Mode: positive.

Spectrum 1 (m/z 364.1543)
288.1013[2%] C19H14NO2+
302.1176[4%] C20H16NO2+
303.1255[5%] C20H17NO2+•
316.0970[6%] C20H14NO3+
320.0916[11%] C19H14NO4+
320.1286[5%] C20H18NO3+
330.1122[19%] C21H16NO3+
331.1201[18%] C21H17NO3+•
332.1275[3%] C21H18NO3+
334.1074[38%] C20H16NO4+
348.1232[5%] C21H18NO4+
349.1309[20%] C21H19NO4+•
364.1542[100%] C22H22NO4+ precursor
Composition C22H22NO4+; not identified further. Confidence 1.00. Energy setting: 27.5.

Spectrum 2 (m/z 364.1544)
302.1171[3%] C20H16NO2+
303.1247[3%]
316.0968[6%] C20H14NO3+
320.0543[3%]
320.0918[13%] C19H14NO4+
320.1286[4%] C20H18NO3+
330.1125[17%] C21H16NO3+
331.1201[17%] C21H17NO3+•
332.1281[3%] C21H18NO3+
334.0716[3%]
334.1073[37%] C20H16NO4+
348.1230[5%] C21H18NO4+
349.1307[18%] C21H19NO4+•
364.1544[100%] C22H22NO4+ precursor
Composition C22H22NO4+; not identified further. Confidence 1.00. Energy setting: 27.5.

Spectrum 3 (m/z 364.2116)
55.0551[11%] C4H7+
72.0815[11%] C4H10N+
83.0862[13%] C6H11+
97.1016[23%] C7H13+
107.0860[6%] C8H11+
121.0647[15%] C8H9O+
125.0962[15%] C8H13O+
137.0600[10%] C8H9O2+
161.0598[14%] C10H9O2+
163.0627[39%] C9H9NO2+•
173.0597[13%] C11H9O2+
176.0709[7%] C10H10NO2+
346.2008[21%] C20H28NO4+
364.2121[100%] C20H30NO5+ precursor
Composition C20H30NO5+; not identified further. Confidence 1.00. Energy setting: 27.5.

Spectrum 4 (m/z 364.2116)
55.0551[11%] C4H7+
72.0815[11%] C4H10N+
83.0862[13%] C6H11+
97.1016[23%] C7H13+
107.0860[6%] C8H11+
121.0647[15%] C8H9O+
125.0962[15%] C8H13O+
137.0600[10%] C8H9O2+
161.0598[14%] C10H9O2+
163.0627[39%] C9H9NO2+•
173.0597[13%] C11H9O2+
176.0709[7%] C10H10NO2+
346.2008[21%] C20H28NO4+
364.2121[100%] C20H30NO5+ precursor
Composition C20H30NO5+; not identified further. Confidence 1.00. Energy setting: 27.5.

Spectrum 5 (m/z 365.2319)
55.0552[17%] C4H7+
67.0551[25%] C5H7+
69.0707[31%] C5H9+
79.0549[22%] C6H7+
81.0706[25%] C6H9+
93.0703[17%] C7H9+
97.0290[15%] C5H5O2+
97.1016[21%] C7H13+
105.0702[13%] C8H9+
107.0861[17%] C8H11+
109.1016[14%] C8H13+
223.1326[33%] C13H19O3+
291.1950[69%] C18H27O3+
365.2314[100%] C21H33O5+ precursor
Composition C21H33O5+; not identified further. Confidence 0.99. Energy setting: 27.5.

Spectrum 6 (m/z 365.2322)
57.0345[78%] C3H5O+
91.0548[77%] C7H7+
93.0706[52%] C7H9+
105.0704[53%] C8H9+
109.0652[48%] C7H9O+
117.0702[55%] C9H9+
119.0859[49%] C9H11+
131.0857[50%] C10H11+
145.1013[48%] C11H13+
147.0808[45%] C10H11O+
217.1588[50%] C15H21O+
273.1848[100%] C18H25O2+
347.2217[95%] C21H31O4+
365.2329[66%] C21H33O5+ precursor
Composition C21H33O5+; not identified further. Confidence 1.00. Energy setting: 27.5.

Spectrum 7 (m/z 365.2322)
57.0345[64%] C3H5O+
81.0706[56%] C6H9+
91.0548[69%] C7H7+
105.0705[45%] C8H9+
109.0652[41%] C7H9O+
117.0702[46%] C9H9+
119.0858[46%] C9H11+
131.0857[47%] C10H11+
145.1013[48%] C11H13+
147.0804[40%] C10H11O+
157.1013[43%] C12H13+
273.1850[100%] C18H25O2+
347.2212[90%] C21H31O4+
365.2335[61%] C21H33O5+ precursor
Composition C21H33O5+; not identified further. Confidence 1.00. Energy setting: 27.5.

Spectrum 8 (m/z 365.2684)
57.0708[10%] C4H9+
85.0655[5%] C5H9O+
109.0651[5%] C7H9O+
263.2004[100%] C17H27O2+
365.2690[11%] C22H37O4+ precursor
Composition C22H37O4+; not identified further. Confidence 0.95. Energy setting: 27.5.

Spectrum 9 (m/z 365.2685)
67.0550[11%] C5H7+
69.0706[12%] C5H9+
71.0862[12%] C5H11+
81.0706[16%] C6H9+
93.0704[9%] C7H9+
95.0860[18%] C7H11+
107.0860[12%] C8H11+
109.1016[5%] C8H13+
135.0808[11%] C9H11O+
147.1171[10%] C11H15+
319.2635[9%] C21H35O2+
329.2468[11%] C22H33O2+
347.2584[85%] C22H35O3+
365.2694[100%] C22H37O4+ precursor
Composition C22H37O4+; not identified further. Confidence 0.97. Energy setting: 27.5.

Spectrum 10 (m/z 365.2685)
57.0709[11%] C4H9+
67.0551[22%] C5H7+
69.0706[14%] C5H9+
71.0863[35%] C5H11+
81.0706[37%] C6H9+
93.0703[25%] C7H9+
95.0859[33%] C7H11+
107.0860[32%] C8H11+
121.1013[25%] C9H13+
135.0806[27%] C9H11O+
153.1272[20%] C10H17O+
329.2479[36%] C22H33O2+
347.2584[100%] C22H35O3+
365.2683[93%] C22H37O4+ precursor
Ion C22H37O4+, likely [M+H]+ of C22H36O4; structure open. Confidence 0.77. Energy setting: 27.5.

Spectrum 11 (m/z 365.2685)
57.0710[7%]
69.0706[4%] C5H9+
81.0706[5%] C6H9+
85.0655[3%] C5H9O+
93.0704[3%] C7H9+
95.0861[4%] C7H11+
107.0859[4%] C8H11+
263.2003[3%] C17H27O2+
305.2468[4%] C20H33O2+
347.2579[47%] C22H35O3+
365.2686[100%] C22H37O4+ precursor
Composition C22H37O4+; not identified further. Confidence 1.00. Energy setting: 27.5.

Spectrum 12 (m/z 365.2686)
57.0709[91%] C4H9+
69.0708[40%] C5H9+
81.0706[25%] C6H9+
85.0655[51%] C5H9O+
93.0704[23%] C7H9+
95.0860[22%] C7H11+
97.0652[18%] C6H9O+
107.0859[29%] C8H11+
109.0653[25%] C7H9O+
135.0808[30%] C9H11O+
135.1171[34%] C10H15+
263.2008[46%] C17H27O2+
347.2580[100%] C22H35O3+
365.2692[92%] C22H37O4+ precursor
Composition C22H37O4+; not identified further. Confidence 0.99. Energy setting: 27.5.

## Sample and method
Study organism: Coptis chinensis
Mass spectrometer: Q Exactive
Data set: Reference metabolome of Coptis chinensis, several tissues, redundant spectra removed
